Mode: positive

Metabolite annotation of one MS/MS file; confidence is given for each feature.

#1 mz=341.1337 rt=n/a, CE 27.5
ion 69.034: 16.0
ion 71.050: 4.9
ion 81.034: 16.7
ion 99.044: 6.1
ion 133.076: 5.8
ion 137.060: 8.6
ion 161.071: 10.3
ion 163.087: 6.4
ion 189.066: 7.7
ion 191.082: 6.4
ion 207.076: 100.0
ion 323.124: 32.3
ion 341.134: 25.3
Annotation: C15H21N2O7+; most likely C15H20N2O7 as [M+H]+. No structure assigned. Confidence 0.95.
Peak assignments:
- m/z 341.134 C15H21N2O7+ precursor
- m/z 323.124 C15H19N2O6+ loss of H2O
- m/z 207.076 C10H11N2O3+ loss of C5H10O4
- m/z 191.082 C10H11N2O2+ loss of C5H10O5
- m/z 189.066 C10H9N2O2+ loss of C5H12O5
- m/z 163.087 C9H11N2O+ loss of C6H10O6
- m/z 161.071 C9H9N2O+ loss of C6H12O6
- m/z 137.060 C8H9O2+
- m/z 133.076 C8H9N2+
- m/z 99.044 C5H7O2+
- m/z 81.034 C5H5O+
- m/z 71.050 C4H7O+
- m/z 69.034 C4H5O+

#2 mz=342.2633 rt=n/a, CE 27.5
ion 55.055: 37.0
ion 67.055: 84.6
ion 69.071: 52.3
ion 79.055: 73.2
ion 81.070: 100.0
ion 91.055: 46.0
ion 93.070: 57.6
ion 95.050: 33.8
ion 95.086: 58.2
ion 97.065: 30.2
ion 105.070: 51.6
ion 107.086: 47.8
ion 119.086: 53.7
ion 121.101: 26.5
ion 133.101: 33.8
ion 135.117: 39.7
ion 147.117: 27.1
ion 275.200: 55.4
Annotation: C19H36NO4+; most likely C19H32O4 as [M+NH4]+. No structure assigned. Confidence 0.97.
Peak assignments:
- m/z 275.200 C18H27O2+ loss of CH9NO2
- m/z 147.117 C11H15+ loss of C8H21NO4
- m/z 135.117 C10H15+
- m/z 133.101 C10H13+
- m/z 121.101 C9H13+
- m/z 119.086 C9H11+
- m/z 107.086 C8H11+
- m/z 105.070 C8H9+
- m/z 97.065 C6H9O+
- m/z 95.086 C7H11+
- m/z 95.050 C6H7O+
- m/z 93.070 C7H9+
- m/z 91.055 C7H7+
- m/z 81.070 C6H9+
- m/z 79.055 C6H7+
- m/z 69.071 C5H9+
- m/z 67.055 C5H7+
- m/z 55.055 C4H7+

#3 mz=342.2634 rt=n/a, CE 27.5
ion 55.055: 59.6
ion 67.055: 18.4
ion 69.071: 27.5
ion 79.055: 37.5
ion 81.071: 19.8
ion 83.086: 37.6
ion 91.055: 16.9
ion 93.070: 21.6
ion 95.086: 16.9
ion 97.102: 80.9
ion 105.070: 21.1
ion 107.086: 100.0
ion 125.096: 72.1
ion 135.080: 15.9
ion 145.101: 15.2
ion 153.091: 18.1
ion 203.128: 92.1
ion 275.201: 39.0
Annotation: C19H36NO4+; most likely C19H32O4 as [M+NH4]+. No structure assigned. Confidence 0.95.
Peak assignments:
- m/z 275.201 C18H27O2+ loss of CH9NO2
- m/z 203.128 C10H19O4+ loss of C9H17N
- m/z 153.091 C9H13O2+ loss of C10H23NO2
- m/z 145.101 C11H13+ loss of C8H23NO4
- m/z 135.080 C9H11O+
- m/z 125.096 C8H13O+
- m/z 107.086 C8H11+
- m/z 105.070 C8H9+
- m/z 97.102 C7H13+
- m/z 95.086 C7H11+
- m/z 93.070 C7H9+
- m/z 91.055 C7H7+
- m/z 83.086 C6H11+
- m/z 81.071 C6H9+
- m/z 79.055 C6H7+
- m/z 69.071 C5H9+
- m/z 67.055 C5H7+
- m/z 55.055 C4H7+

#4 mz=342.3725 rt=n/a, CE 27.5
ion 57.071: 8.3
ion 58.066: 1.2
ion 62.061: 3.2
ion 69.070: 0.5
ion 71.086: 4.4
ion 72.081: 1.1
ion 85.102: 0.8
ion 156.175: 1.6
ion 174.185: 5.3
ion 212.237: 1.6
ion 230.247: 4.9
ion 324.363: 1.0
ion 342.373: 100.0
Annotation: C22H48NO+; most likely C22H47NO as [M+H]+. No structure assigned. Confidence 0.98.
Peak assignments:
- m/z 342.373 C22H48NO+ precursor
- m/z 324.363 C22H46N+ loss of H2O
- m/z 230.247 C14H32NO+ loss of C8H16
- m/z 212.237 C14H30N+ loss of C8H18O
- m/z 174.185 C10H24NO+ loss of C12H24
- m/z 156.175 C10H22N+ loss of C12H26O
- m/z 85.102 C6H13+
- m/z 72.081 C4H10N+
- m/z 71.086 C5H11+
- m/z 69.070 C5H9+
- m/z 62.061 C2H8NO+
- m/z 58.066 C3H8N+
- m/z 57.071 C4H9+
Possible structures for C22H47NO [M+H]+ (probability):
- CCCCCCCCCCCCN(CCO)CCCCCCCC (in silico): 11%
- other: 89%

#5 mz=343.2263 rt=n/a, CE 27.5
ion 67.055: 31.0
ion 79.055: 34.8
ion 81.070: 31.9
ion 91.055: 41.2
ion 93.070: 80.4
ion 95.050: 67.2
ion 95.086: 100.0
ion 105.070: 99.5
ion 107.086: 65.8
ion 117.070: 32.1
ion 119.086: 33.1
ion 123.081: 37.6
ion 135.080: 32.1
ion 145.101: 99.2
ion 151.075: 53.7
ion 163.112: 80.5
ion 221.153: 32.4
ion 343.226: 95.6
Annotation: The ion is C22H31O3+. Confidence 1.00.
Peak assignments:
- m/z 343.226 C22H31O3+ precursor
- m/z 221.153 C14H21O2+ loss of C8H10O
- m/z 163.112 C11H15O+ loss of C11H16O2
- m/z 151.075 C9H11O2+ loss of C13H20O
- m/z 145.101 C11H13+ loss of C11H18O3
- m/z 135.080 C9H11O+
- m/z 123.081 C8H11O+
- m/z 119.086 C9H11+
- m/z 117.070 C9H9+
- m/z 107.086 C8H11+
- m/z 105.070 C8H9+
- m/z 95.086 C7H11+
- m/z 95.050 C6H7O+
- m/z 93.070 C7H9+
- m/z 91.055 C7H7+
- m/z 81.070 C6H9+
- m/z 79.055 C6H7+
- m/z 67.055 C5H7+

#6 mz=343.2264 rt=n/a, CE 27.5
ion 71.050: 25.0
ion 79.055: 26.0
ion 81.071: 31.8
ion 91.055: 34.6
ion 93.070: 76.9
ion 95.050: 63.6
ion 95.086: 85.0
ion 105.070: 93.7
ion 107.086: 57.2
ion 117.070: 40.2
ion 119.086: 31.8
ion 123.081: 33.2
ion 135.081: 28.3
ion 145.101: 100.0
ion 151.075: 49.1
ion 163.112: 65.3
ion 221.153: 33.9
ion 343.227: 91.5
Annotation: The ion is C22H31O3+. Confidence 1.00.
Peak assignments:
- m/z 343.227 C22H31O3+ precursor
- m/z 221.153 C14H21O2+ loss of C8H10O
- m/z 163.112 C11H15O+ loss of C11H16O2
- m/z 151.075 C9H11O2+ loss of C13H20O
- m/z 145.101 C11H13+ loss of C11H18O3
- m/z 135.081 C9H11O+
- m/z 123.081 C8H11O+
- m/z 119.086 C9H11+
- m/z 117.070 C9H9+
- m/z 107.086 C8H11+
- m/z 105.070 C8H9+
- m/z 95.086 C7H11+
- m/z 95.050 C6H7O+
- m/z 93.070 C7H9+
- m/z 91.055 C7H7+
- m/z 81.071 C6H9+
- m/z 79.055 C6H7+
- m/z 71.050 C4H7O+

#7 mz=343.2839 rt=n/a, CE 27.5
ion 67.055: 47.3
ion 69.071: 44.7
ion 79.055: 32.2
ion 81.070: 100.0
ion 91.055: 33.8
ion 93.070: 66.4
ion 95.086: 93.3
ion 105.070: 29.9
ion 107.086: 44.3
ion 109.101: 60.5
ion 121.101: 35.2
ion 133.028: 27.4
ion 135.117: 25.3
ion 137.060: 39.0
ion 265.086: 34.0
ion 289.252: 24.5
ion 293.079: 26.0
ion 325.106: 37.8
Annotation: C20H39O4+; most likely C20H38O4 as [M+H]+. No structure assigned. Confidence 0.73.
Peak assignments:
- m/z 289.252 C20H33O+ loss of 3 H2O
- m/z 137.060 C8H9O2+
- m/z 135.117 C10H15+
- m/z 121.101 C9H13+
- m/z 109.101 C8H13+
- m/z 107.086 C8H11+
- m/z 105.070 C8H9+
- m/z 95.086 C7H11+
- m/z 93.070 C7H9+
- m/z 91.055 C7H7+
- m/z 81.070 C6H9+
- m/z 79.055 C6H7+
- m/z 69.071 C5H9+
- m/z 67.055 C5H7+

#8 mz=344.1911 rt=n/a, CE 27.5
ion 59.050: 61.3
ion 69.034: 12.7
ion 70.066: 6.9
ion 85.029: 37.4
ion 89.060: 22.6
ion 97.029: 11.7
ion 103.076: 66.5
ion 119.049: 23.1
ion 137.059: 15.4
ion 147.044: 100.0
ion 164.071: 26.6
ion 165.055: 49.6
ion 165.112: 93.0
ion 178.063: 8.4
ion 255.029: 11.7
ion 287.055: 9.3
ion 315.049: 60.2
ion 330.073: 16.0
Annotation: The ion is C13H30NO9+. Confidence 0.99.
Peak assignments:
- m/z 165.112 C7H17O4+ loss of C6H13NO5
- m/z 165.055 C9H9O3+ loss of C4H21NO6
- m/z 164.071 C9H10NO2+ loss of C4H20O7
- m/z 147.044 C9H7O2+ loss of C4H23NO7
- m/z 137.059 C8H9O2+
- m/z 119.049 C8H7O+
- m/z 103.076 C5H11O2+
- m/z 97.029 C5H5O2+
- m/z 89.060 C4H9O2+
- m/z 85.029 C4H5O2+
- m/z 69.034 C4H5O+
- m/z 59.050 C3H7O+

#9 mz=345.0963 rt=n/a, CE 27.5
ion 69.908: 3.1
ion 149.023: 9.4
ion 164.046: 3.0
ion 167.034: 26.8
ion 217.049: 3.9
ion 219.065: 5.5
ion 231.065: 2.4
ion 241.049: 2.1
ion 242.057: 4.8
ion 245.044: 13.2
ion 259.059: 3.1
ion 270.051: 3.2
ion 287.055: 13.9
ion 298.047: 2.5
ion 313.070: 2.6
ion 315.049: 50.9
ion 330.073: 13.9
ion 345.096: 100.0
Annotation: C18H17O7+; most likely C18H16O7 as [M+H]+. No structure assigned. Confidence 0.96.
Peak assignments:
- m/z 345.096 C18H17O7+ precursor
- m/z 330.073 C17H14O7+•
- m/z 315.049 C16H11O7+ loss of C2H6
- m/z 313.070 C17H13O6+ loss of CH4O
- m/z 287.055 C15H11O6+ loss of C3H6O
- m/z 259.059 C14H11O5+ loss of C4H6O2
- m/z 245.044 C13H9O5+ loss of C5H8O2
- m/z 241.049 C14H9O4+ loss of C4H8O3
- m/z 231.065 C13H11O4+ loss of C5H6O3
- m/z 219.065 C12H11O4+ loss of C6H6O3
- m/z 217.049 C12H9O4+ loss of C6H8O3
- m/z 167.034 C8H7O4+ loss of C10H10O3
- m/z 149.023 C8H5O3+ loss of C10H12O4

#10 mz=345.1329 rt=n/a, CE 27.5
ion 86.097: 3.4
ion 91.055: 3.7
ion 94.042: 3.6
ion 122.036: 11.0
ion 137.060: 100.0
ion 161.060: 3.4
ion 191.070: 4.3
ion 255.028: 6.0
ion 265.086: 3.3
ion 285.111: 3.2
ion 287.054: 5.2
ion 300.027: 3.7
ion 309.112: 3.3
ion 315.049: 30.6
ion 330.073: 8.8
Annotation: The ion is C19H21O6+. Confidence 0.99.
Peak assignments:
- m/z 287.054 C15H11O6+ loss of C4H10
- m/z 191.070 C11H11O3+ loss of C8H10O3
- m/z 137.060 C8H9O2+
- m/z 122.036 C7H6O2+•

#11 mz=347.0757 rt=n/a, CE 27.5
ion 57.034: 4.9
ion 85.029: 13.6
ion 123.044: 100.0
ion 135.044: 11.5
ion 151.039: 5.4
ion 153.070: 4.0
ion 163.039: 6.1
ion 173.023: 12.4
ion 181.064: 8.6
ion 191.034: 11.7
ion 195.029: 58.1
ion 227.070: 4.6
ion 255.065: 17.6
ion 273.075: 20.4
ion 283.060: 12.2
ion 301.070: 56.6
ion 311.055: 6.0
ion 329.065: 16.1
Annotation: C17H15O8+; most likely C17H14O8 as [M+H]+. No structure assigned. Confidence 0.97.
Peak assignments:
- m/z 329.065 C17H13O7+ loss of H2O
- m/z 311.055 C17H11O6+ loss of 2 H2O
- m/z 301.070 C16H13O6+ loss of CH2O2
- m/z 283.060 C16H11O5+ loss of CH2O2 + H2O
- m/z 273.075 C15H13O5+ loss of C2H2O3
- m/z 255.065 C15H11O4+ loss of C2H4O4
- m/z 227.070 C14H11O3+ loss of C3H4O5
- m/z 195.029 C9H7O5+ loss of C8H8O3
- m/z 191.034 C10H7O4+ loss of C7H8O4
- m/z 181.064 C13H9O+ loss of C4H6O7
- m/z 163.039 C9H7O3+ loss of C8H8O5
- m/z 153.070 C12H9+ loss of C5H6O8
- m/z 151.039 C8H7O3+ loss of C9H8O5
- m/z 135.044 C8H7O2+
- m/z 123.044 C7H7O2+
- m/z 85.029 C4H5O2+
- m/z 57.034 C3H5O+

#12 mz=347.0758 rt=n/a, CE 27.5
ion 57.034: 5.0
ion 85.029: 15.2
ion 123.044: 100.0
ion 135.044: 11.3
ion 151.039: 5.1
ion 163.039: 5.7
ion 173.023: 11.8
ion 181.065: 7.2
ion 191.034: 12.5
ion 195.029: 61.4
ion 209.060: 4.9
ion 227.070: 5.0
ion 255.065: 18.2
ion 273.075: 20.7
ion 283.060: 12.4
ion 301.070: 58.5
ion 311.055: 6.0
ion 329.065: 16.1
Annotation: C17H15O8+; most likely C17H14O8 as [M+H]+. No structure assigned. Confidence 0.97.
Peak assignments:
- m/z 329.065 C17H13O7+ loss of H2O
- m/z 311.055 C17H11O6+ loss of 2 H2O
- m/z 301.070 C16H13O6+ loss of CH2O2
- m/z 283.060 C16H11O5+ loss of CH2O2 + H2O
- m/z 273.075 C15H13O5+ loss of C2H2O3
- m/z 255.065 C15H11O4+ loss of C2H4O4
- m/z 227.070 C14H11O3+ loss of C3H4O5
- m/z 209.060 C14H9O2+ loss of C3H6O6
- m/z 195.029 C9H7O5+ loss of C8H8O3
- m/z 191.034 C10H7O4+ loss of C7H8O4
- m/z 181.065 C13H9O+ loss of C4H6O7
- m/z 163.039 C9H7O3+ loss of C8H8O5
- m/z 151.039 C8H7O3+ loss of C9H8O5
- m/z 135.044 C8H7O2+
- m/z 123.044 C7H7O2+
- m/z 85.029 C4H5O2+
- m/z 57.034 C3H5O+

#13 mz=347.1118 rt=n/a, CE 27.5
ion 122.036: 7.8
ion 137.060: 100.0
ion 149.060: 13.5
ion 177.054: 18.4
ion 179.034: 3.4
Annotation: C18H19O7+; most likely C18H18O7 as [M+H]+. No structure assigned. Confidence 0.94.
Peak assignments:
- m/z 177.054 C10H9O3+ loss of C8H10O4
- m/z 149.060 C9H9O2+ loss of C9H10O5
- m/z 137.060 C8H9O2+
Possible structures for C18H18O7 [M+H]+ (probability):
- COc1ccc(CCc2cc(=O)c3c(o2)C2OC2C(O)C3O)cc1O: 19%
- COc1ccc(CCc2cc(=O)c3c(o2)C(O)C(O)C2OC32)cc1O: 9%
- COc1cc(CC(=O)OC(=O)Cc2ccc(O)c(OC)c2)ccc1O: 3%
- other: 69%

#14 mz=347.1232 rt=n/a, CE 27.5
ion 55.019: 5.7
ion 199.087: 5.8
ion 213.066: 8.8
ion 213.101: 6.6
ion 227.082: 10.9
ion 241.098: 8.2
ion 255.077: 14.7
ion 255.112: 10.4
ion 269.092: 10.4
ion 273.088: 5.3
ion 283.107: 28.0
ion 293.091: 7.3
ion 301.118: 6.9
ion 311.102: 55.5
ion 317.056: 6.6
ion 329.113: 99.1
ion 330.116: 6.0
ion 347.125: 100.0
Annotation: C17H19N2O6+; most likely C17H18N2O6 as [M+H]+. No structure assigned. Confidence 0.87.
Peak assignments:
- m/z 347.125 C17H19N2O6+ precursor
- m/z 329.113 C17H17N2O5+ loss of H2O
- m/z 311.102 C17H15N2O4+ loss of 2 H2O
- m/z 301.118 C16H17N2O4+ loss of CH2O2
- m/z 283.107 C16H15N2O3+ loss of CH2O2 + H2O
- m/z 273.088 C14H13N2O4+ loss of C3H6O2
- m/z 269.092 C15H13N2O3+ loss of C2H6O3
- m/z 255.112 C15H15N2O2+ loss of C2H4O4
- m/z 255.077 C14H11N2O3+ loss of C3H8O3
- m/z 241.098 C14H13N2O2+ loss of C3H6O4
- m/z 227.082 C13H11N2O2+ loss of C4H8O4
- m/z 213.066 C12H9N2O2+ loss of C5H10O4
- m/z 199.087 C12H11N2O+ loss of C5H8O5
- m/z 55.019 C3H3O+
Possible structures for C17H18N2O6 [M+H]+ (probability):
- O=Cc1cc(CCC(=O)O)c(Cc2[nH]c(C=O)cc2CCC(=O)O)[nH]1: 20%
- other: 80%

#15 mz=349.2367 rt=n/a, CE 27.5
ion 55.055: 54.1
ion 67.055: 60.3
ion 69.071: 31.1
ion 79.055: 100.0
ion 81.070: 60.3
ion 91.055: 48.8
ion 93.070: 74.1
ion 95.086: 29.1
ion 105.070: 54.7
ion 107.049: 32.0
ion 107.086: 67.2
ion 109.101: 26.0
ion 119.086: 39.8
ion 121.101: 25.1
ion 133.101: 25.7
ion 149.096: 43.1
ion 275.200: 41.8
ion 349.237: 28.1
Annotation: The ion is C21H33O4+. Confidence 1.00.
Peak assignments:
- m/z 349.237 C21H33O4+ precursor
- m/z 275.200 C18H27O2+ loss of C3H6O2
- m/z 149.096 C10H13O+
- m/z 133.101 C10H13+
- m/z 121.101 C9H13+
- m/z 119.086 C9H11+
- m/z 109.101 C8H13+
- m/z 107.086 C8H11+
- m/z 107.049 C7H7O+
- m/z 105.070 C8H9+
- m/z 95.086 C7H11+
- m/z 93.070 C7H9+
- m/z 91.055 C7H7+
- m/z 81.070 C6H9+
- m/z 79.055 C6H7+
- m/z 69.071 C5H9+
- m/z 67.055 C5H7+
- m/z 55.055 C4H7+
Possible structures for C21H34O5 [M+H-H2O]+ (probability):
- CCC=CCC1C(=O)C=CC1CCCCCCCC(=O)OCC(O)CO: 38%
- other: 62%

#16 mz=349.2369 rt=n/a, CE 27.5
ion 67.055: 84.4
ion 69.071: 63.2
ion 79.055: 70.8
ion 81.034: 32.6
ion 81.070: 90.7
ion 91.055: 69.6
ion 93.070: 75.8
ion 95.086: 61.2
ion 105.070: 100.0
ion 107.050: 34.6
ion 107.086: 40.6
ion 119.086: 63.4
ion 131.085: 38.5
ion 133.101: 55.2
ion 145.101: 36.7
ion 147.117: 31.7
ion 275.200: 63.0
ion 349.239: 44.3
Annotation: The ion is C21H33O4+. Confidence 1.00.
Peak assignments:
- m/z 349.239 C21H33O4+ precursor
- m/z 275.200 C18H27O2+ loss of C3H6O2
- m/z 147.117 C11H15+
- m/z 145.101 C11H13+
- m/z 133.101 C10H13+
- m/z 131.085 C10H11+
- m/z 119.086 C9H11+
- m/z 107.086 C8H11+
- m/z 107.050 C7H7O+
- m/z 105.070 C8H9+
- m/z 95.086 C7H11+
- m/z 93.070 C7H9+
- m/z 91.055 C7H7+
- m/z 81.070 C6H9+
- m/z 81.034 C5H5O+
- m/z 79.055 C6H7+
- m/z 69.071 C5H9+
- m/z 67.055 C5H7+
Possible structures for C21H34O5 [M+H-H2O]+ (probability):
- CCC=CCC1C(=O)C=CC1CCCCCCCC(=O)OCC(O)CO: 38%
- other: 62%

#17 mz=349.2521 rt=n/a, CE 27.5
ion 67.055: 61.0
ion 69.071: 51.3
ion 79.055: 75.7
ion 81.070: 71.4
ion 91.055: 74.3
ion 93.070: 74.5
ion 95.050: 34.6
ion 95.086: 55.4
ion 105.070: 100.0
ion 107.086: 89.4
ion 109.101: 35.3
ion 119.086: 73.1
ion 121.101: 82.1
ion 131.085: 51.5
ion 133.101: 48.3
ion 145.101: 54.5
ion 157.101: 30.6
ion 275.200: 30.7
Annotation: The ion is C25H33O+. Confidence 0.91.
Peak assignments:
- m/z 157.101 C12H13+ loss of C13H20O
- m/z 145.101 C11H13+
- m/z 133.101 C10H13+
- m/z 131.085 C10H11+
- m/z 121.101 C9H13+
- m/z 119.086 C9H11+
- m/z 109.101 C8H13+
- m/z 107.086 C8H11+
- m/z 105.070 C8H9+
- m/z 95.086 C7H11+
- m/z 95.050 C6H7O+
- m/z 93.070 C7H9+
- m/z 91.055 C7H7+
- m/z 81.070 C6H9+
- m/z 79.055 C6H7+
- m/z 69.071 C5H9+
- m/z 67.055 C5H7+
Possible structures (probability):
- CC(C=O)=CC=CC=C(C)C=CC=C(C)C=CC1C(C)=CC(O)CC1(C)C as [M+H-H2O]+: 9%
- CC(C=O)=CC=CC=C(C)C=CC=C(C)C=CC1C(C)=CC=CC1(C)C as [M+H]+ (in silico): 4%
- CC(C)=CC=CC(C)=CC=CC(C)=CC=CC=C(C)C=CC=C(C)C=O as [M+H]+ (in silico): 3%
- other: 84%

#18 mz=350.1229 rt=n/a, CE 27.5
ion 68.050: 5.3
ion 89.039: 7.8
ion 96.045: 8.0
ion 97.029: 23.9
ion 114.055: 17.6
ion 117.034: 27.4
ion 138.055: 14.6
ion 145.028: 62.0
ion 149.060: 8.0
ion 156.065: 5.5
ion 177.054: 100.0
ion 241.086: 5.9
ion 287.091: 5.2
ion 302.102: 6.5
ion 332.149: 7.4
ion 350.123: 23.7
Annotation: The ion is C17H20NO7+. Confidence 1.00.
Peak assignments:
- m/z 350.123 C17H20NO7+ precursor
- m/z 302.102 C16H16NO5+ loss of CH4O2
- m/z 287.091 C16H15O5+ loss of CH5NO2
- m/z 241.086 C15H13O3+ loss of C2H7NO4
- m/z 177.054 C10H9O3+ loss of C7H11NO4
- m/z 156.065 C7H10NO3+ loss of C10H10O4
- m/z 149.060 C9H9O2+
- m/z 145.028 C9H5O2+
- m/z 138.055 C7H8NO2+
- m/z 117.034 C8H5O+
- m/z 114.055 C5H8NO2+
- m/z 97.029 C5H5O2+
- m/z 96.045 C5H6NO+
- m/z 89.039 C7H5+
- m/z 68.050 C4H6N+

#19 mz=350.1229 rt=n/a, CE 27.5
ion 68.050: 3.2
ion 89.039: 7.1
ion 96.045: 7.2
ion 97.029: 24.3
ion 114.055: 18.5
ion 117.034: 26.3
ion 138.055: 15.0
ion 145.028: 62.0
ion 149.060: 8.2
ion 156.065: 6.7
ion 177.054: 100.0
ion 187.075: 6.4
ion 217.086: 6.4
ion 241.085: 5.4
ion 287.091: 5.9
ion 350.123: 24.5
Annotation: The ion is C17H20NO7+. Confidence 1.00.
Peak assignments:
- m/z 350.123 C17H20NO7+ precursor
- m/z 287.091 C16H15O5+ loss of CH5NO2
- m/z 241.085 C15H13O3+ loss of C2H7NO4
- m/z 217.086 C13H13O3+ loss of C4H7NO4
- m/z 187.075 C12H11O2+ loss of C5H9NO5
- m/z 177.054 C10H9O3+ loss of C7H11NO4
- m/z 156.065 C7H10NO3+ loss of C10H10O4
- m/z 149.060 C9H9O2+
- m/z 145.028 C9H5O2+
- m/z 138.055 C7H8NO2+
- m/z 117.034 C8H5O+
- m/z 114.055 C5H8NO2+
- m/z 97.029 C5H5O2+
- m/z 96.045 C5H6NO+
- m/z 89.039 C7H5+

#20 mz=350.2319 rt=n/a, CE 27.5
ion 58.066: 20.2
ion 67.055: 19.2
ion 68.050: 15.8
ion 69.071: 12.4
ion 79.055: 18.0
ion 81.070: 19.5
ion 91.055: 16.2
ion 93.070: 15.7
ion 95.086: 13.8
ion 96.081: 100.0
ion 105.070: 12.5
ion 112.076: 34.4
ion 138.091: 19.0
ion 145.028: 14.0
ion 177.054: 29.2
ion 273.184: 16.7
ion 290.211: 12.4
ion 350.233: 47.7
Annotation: The ion is C20H32NO4+. Confidence 1.00.
Peak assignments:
- m/z 350.233 C20H32NO4+ precursor
- m/z 290.211 C18H28NO2+ loss of C2H4O2
- m/z 273.184 C18H25O2+ loss of C2H7NO2
- m/z 177.054 C10H9O3+ loss of C10H23NO
- m/z 145.028 C9H5O2+
- m/z 138.091 C8H12NO+
- m/z 112.076 C6H10NO+
- m/z 105.070 C8H9+
- m/z 96.081 C6H10N+
- m/z 95.086 C7H11+
- m/z 93.070 C7H9+
- m/z 91.055 C7H7+
- m/z 81.070 C6H9+
- m/z 79.055 C6H7+
- m/z 69.071 C5H9+
- m/z 68.050 C4H6N+
- m/z 67.055 C5H7+
- m/z 58.066 C3H8N+
